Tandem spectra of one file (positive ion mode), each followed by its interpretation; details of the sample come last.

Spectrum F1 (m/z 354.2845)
strong (>30%): 103.0758 [C5H11O2+]
medium (5-30%): 59.0499 [C3H7O+] 87.0446 [C4H7O2+] 175.1329 [C9H19O3+ loss of C8H21NO3] 354.2851 [precursor]
weak (<5%): 57.0706 101.0963 119.0706 [C5H11O3+] 163.1326 [C8H19O3+ loss of C9H21NO3]
Best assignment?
Ion C17H40NO6+, likely [M+NH4]+ of C17H36O6; structure open. Likely class: Organooxygen compounds. It comes off at 245 s.
Candidates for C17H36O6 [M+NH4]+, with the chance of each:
CCCCOCCOCCOCOCCOCCOCCCC 0.42
not listed 0.58

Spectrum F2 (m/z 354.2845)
strong (>30%): 103.0758 [C5H11O2+]
medium (5-30%): 57.0706 [C4H9+] 59.0499 [C3H7O+] 87.0445 [C4H7O2+] 175.1330 [C9H19O3+ loss of C8H21NO3] 354.2847 [precursor]
weak (<5%): 119.0701 163.1324
Identity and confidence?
Ion C17H40NO6+, likely [M+NH4]+ of C17H36O6; structure open. Likely class: Organooxygen compounds. It comes off at 323 s.
Candidates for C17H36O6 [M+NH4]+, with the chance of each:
CCCCOCCOCCOCOCCOCCOCCCC 0.42
not listed 0.58

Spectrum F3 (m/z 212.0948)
strong (>30%): 212.0950 [precursor]
medium (5-30%): 58.0659 [C3H8N+ loss of C4H10O4S]
weak (<5%): 59.0498 [C3H7O+ loss of C4H11NO3S] 70.0657 [C4H8N+ loss of C3H10O4S] 72.0815 [C4H10N+ loss of C3H8O4S] 88.0762 [C4H10NO+ loss of C3H8O3S] 90.0920 [C4H12NO+ loss of C3H6O3S] 123.0112 [C3H7O3S+ loss of C4H11NO] 168.0687 [C5H14NO3S+ loss of C2H4O]
Best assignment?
The ion is C7H18NO4S+. It comes off at 327 s.

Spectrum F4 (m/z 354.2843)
strong (>30%): 103.0758 [C5H11O2+]
medium (5-30%): 59.0499 [C3H7O+] 87.0444 [C4H7O2+] 175.1333 [C9H19O3+ loss of C8H21NO3] 214.0422 354.2849 [precursor]
weak (<5%): 57.0707 101.0965 [C6H13O+] 119.0704 163.1337 214.0174
What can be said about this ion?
Ion C17H40NO6+, likely [M+NH4]+ of C17H36O6; structure open. It comes off at 343 s.
Candidates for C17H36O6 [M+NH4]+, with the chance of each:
CCCCOCCOCCOCOCCOCCOCCCC 0.42
not listed 0.58

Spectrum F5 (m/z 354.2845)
strong (>30%): 103.0758 [C5H11O2+]
medium (5-30%): 57.0707 [C4H9+] 59.0499 [C3H7O+] 87.0446 [C4H7O2+] 175.1329 [C9H19O3+ loss of C8H21NO3] 354.2868 [precursor]
weak (<5%): 101.0965 119.0706 163.1328 303.3501
Annotation?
Ion C17H40NO6+, likely [M+NH4]+ of C17H36O6; structure open. It comes off at 420 s.
Candidates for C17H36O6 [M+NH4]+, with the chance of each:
CCCCOCCOCCOCOCCOCCOCCCC 0.42
not listed 0.58

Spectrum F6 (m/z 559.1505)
strong (>30%): 159.0278 [C5H4N4NaO+] 291.0700
medium (5-30%): 211.0780 211.1037 559.1508 [precursor]
Annotation?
The ion is C20H24N8NaO10+. Another ion of the same compound would help confirm this. It comes off at 451 s.

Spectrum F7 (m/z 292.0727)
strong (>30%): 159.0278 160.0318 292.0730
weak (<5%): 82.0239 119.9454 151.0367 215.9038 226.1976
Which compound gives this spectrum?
No confident match or formula. It comes off at 454 s.

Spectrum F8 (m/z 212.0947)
strong (>30%): 212.0949 [precursor]
medium (5-30%): 58.0659 [C3H8N+ loss of C4H10O4S] 72.0815 [C4H10N+ loss of C3H8O4S]
weak (<5%): 59.0499 [C3H7O+ loss of C4H11NO3S] 70.0657 [C4H8N+ loss of C3H10O4S] 88.0763 [C4H10NO+ loss of C3H8O3S] 90.0919 [C4H12NO+ loss of C3H6O3S] 123.0113 [C3H7O3S+ loss of C4H11NO] 168.0688 [C5H14NO3S+ loss of C2H4O]
What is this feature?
The ion is C7H18NO4S+. It comes off at 481 s.

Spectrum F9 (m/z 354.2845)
strong (>30%): 103.0758 [C5H11O2+]
medium (5-30%): 59.0499 [C3H7O+] 87.0447 [C4H7O2+] 175.1331 [C9H19O3+ loss of C8H21NO3] 354.2853 [precursor]
weak (<5%): 57.0708 101.0965 119.0705 163.1328
Which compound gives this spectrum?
Ion C17H40NO6+, likely [M+NH4]+ of C17H36O6; structure open. Likely class: Organooxygen compounds. It comes off at 497 s.
Candidates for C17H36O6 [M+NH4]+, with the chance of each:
CCCCOCCOCCOCOCCOCCOCCCC 0.42
not listed 0.58

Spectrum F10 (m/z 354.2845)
strong (>30%): 103.0758 [C5H11O2+]
medium (5-30%): 59.0499 [C3H7O+] 87.0446 [C4H7O2+] 175.1330 [C9H19O3+ loss of C8H21NO3] 354.2857 [precursor]
weak (<5%): 55.0549 57.0706 101.0963 119.0704 163.1323
What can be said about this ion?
Ion C17H40NO6+, likely [M+NH4]+ of C17H36O6; structure open. Likely class: Organooxygen compounds. It comes off at 574 s.
Candidates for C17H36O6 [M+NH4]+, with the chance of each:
CCCCOCCOCCOCOCCOCCOCCCC 0.42
not listed 0.58

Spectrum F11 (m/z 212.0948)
strong (>30%): 212.0949 [precursor]
medium (5-30%): 58.0659 [C3H8N+ loss of C4H10O4S]
weak (<5%): 59.0499 [C3H7O+ loss of C4H11NO3S] 70.0657 [C4H8N+ loss of C3H10O4S] 72.0815 [C4H10N+ loss of C3H8O4S] 88.0761 [C4H10NO+ loss of C3H8O3S] 90.0919 [C4H12NO+ loss of C3H6O3S] 123.0113 [C3H7O3S+ loss of C4H11NO] 168.0691 [C5H14NO3S+ loss of C2H4O]
Best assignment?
The ion is C7H18NO4S+. It comes off at 634 s.

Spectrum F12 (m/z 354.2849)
strong (>30%): 103.0758 [C5H11O2+]
medium (5-30%): 59.0499 [C3H7O+] 87.0445 [C4H7O2+] 175.1330 [C9H19O3+ loss of C8H21NO3] 354.2856 [precursor]
weak (<5%): 55.0550 57.0705 89.0603 101.0958 119.0702 163.1328 [C8H19O3+ loss of C9H21NO3]
Best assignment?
Ion C17H40NO6+, likely [M+NH4]+ of C17H36O6; structure open. It comes off at 652 s.
Candidates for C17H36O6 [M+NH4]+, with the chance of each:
CCCCOCCOCCOCOCCOCCOCCCC 0.42
not listed 0.58

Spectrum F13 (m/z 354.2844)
strong (>30%): 103.0758 [C5H11O2+]
medium (5-30%): 59.0499 [C3H7O+] 87.0445 [C4H7O2+] 175.1329 [C9H19O3+ loss of C8H21NO3] 354.2855 [precursor]
weak (<5%): 57.0705 89.0603 101.0958 119.0706 163.1338
Annotation?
Ion C17H40NO6+, likely [M+NH4]+ of C17H36O6; structure open. It comes off at 729 s.
Candidates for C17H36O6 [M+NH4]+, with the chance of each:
CCCCOCCOCCOCOCCOCCOCCCC 0.42
not listed 0.58

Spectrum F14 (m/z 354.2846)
strong (>30%): 103.0758 [C5H11O2+]
medium (5-30%): 59.0499 [C3H7O+] 87.0448 [C4H7O2+] 175.1330 [C9H19O3+ loss of C8H21NO3] 354.2854 [precursor]
weak (<5%): 57.0707 101.0968 119.0708 121.0866 163.1334 300.8729 303.3486
Best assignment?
Ion C17H40NO6+, likely [M+NH4]+ of C17H36O6; structure open. It comes off at 807 s.
Candidates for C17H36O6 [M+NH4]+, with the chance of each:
CCCCOCCOCCOCOCCOCCOCCCC 0.42
not listed 0.58

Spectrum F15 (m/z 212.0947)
strong (>30%): 212.0949 [precursor]
medium (5-30%): 58.0659 [C3H8N+ loss of C4H10O4S] 72.0815 [C4H10N+ loss of C3H8O4S]
weak (<5%): 59.0498 [C3H7O+ loss of C4H11NO3S] 70.0658 [C4H8N+ loss of C3H10O4S] 88.0762 [C4H10NO+ loss of C3H8O3S] 90.0918 [C4H12NO+ loss of C3H6O3S] 123.0112 [C3H7O3S+ loss of C4H11NO] 168.0689 [C5H14NO3S+ loss of C2H4O]
Best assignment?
The ion is C7H18NO4S+. It comes off at 864 s.

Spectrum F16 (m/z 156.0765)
strong (>30%): 110.0717 [C5H8N3+ histidine immonium]
medium (5-30%): 82.0534 83.0610 [C4H7N2+ (*Cc1cnc[nH]1)] 93.0454 [C5H5N2+ loss of CH5NO2] 95.0612 [C5H7N2+ loss of CH3NO2] 156.0770 [precursor]
weak (<5%): 56.0503 [C3H6N+ loss of C3H4N2O2] 81.0453 [C4H5N2+ (*Cc1cnc[nH]1)]
Identity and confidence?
[M+H]+ of histidine (C6H9N3O2); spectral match. C(c1cnc[nH]1)C(N)C(=O)O. It comes off at 865 s.

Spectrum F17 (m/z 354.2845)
strong (>30%): 103.0759 [C5H11O2+]
medium (5-30%): 59.0500 [C3H7O+] 87.0448 [C4H7O2+] 175.1331 [C9H19O3+ loss of C8H21NO3] 354.2858 [precursor]
weak (<5%): 57.0708 101.0965 119.0704 163.1332 226.1975 303.3560
What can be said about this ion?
Ion C17H40NO6+, likely [M+NH4]+ of C17H36O6; structure open. It comes off at 884 s.
Candidates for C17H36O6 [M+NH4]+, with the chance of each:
CCCCOCCOCCOCOCCOCCOCCCC 0.42
not listed 0.58

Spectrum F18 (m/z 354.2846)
strong (>30%): 103.0758 [C5H11O2+]
medium (5-30%): 59.0499 [C3H7O+] 87.0447 [C4H7O2+] 175.1327 [C9H19O3+ loss of C8H21NO3] 354.2855 [precursor]
weak (<5%): 57.0706 101.0963 119.0709 121.0863 163.1330 303.3117
What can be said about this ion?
Ion C17H40NO6+, likely [M+NH4]+ of C17H36O6; structure open. It comes off at 961 s.
Candidates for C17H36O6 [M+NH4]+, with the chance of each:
CCCCOCCOCCOCOCCOCCOCCCC 0.42
not listed 0.58

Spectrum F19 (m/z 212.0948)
strong (>30%): 212.0950 [precursor]
medium (5-30%): 58.0659 [C3H8N+ loss of C4H10O4S]
weak (<5%): 56.0503 [C3H6N+ loss of C4H12O4S] 59.0498 [C3H7O+ loss of C4H11NO3S] 70.0657 [C4H8N+ loss of C3H10O4S] 72.0815 [C4H10N+ loss of C3H8O4S] 88.0764 [C4H10NO+ loss of C3H8O3S] 90.0919 [C4H12NO+ loss of C3H6O3S] 123.0111 [C3H7O3S+ loss of C4H11NO] 166.0499 168.0689 [C5H14NO3S+ loss of C2H4O]
What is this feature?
The ion is C7H18NO4S+. It comes off at 1018 s.
Candidates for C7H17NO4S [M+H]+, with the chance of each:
C[N+](C)(CCO)CCCS(=O)(=O)[O-] 0.30
not listed 0.70

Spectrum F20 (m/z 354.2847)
strong (>30%): 103.0758 [C5H11O2+]
medium (5-30%): 59.0499 [C3H7O+] 87.0443 [C4H7O2+] 175.1326 [C9H19O3+ loss of C8H21NO3] 354.2845 [precursor]
weak (<5%): 55.0548 57.0705 [C4H9+] 119.0708 143.8963 163.1322 226.2044
What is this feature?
Ion C17H40NO6+, likely [M+NH4]+ of C17H36O6; structure open. Likely class: Organooxygen compounds. It comes off at 1038 s.
Candidates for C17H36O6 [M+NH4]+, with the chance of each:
CCCCOCCOCCOCOCCOCCOCCCC 0.42
not listed 0.58

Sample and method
Organism: Mus musculus
Instrument: Thermo Q Exactive HF hybrid Orbitrap
Preparation in this study: Retinas (six pooled per replicate) bead-homogenized, extracted with 80% methanol, dried, reconstituted in water; HILIC (SeQuant ZIC-pHILIC) LC-MS/MS on Q Exactive HF Orbitrap.
Sample metadata: time: postnatal day 10; extract: 80% methanol; strain: C57BL/6J; method: HILIC; SeQuant ZIC-pHILIC (150 x 2.1mm, 5um); treatment: vehicle (PBS); material: Retina; health: normal control
Title: Postnatal hyperglycemia alters amino acid profile in retinas
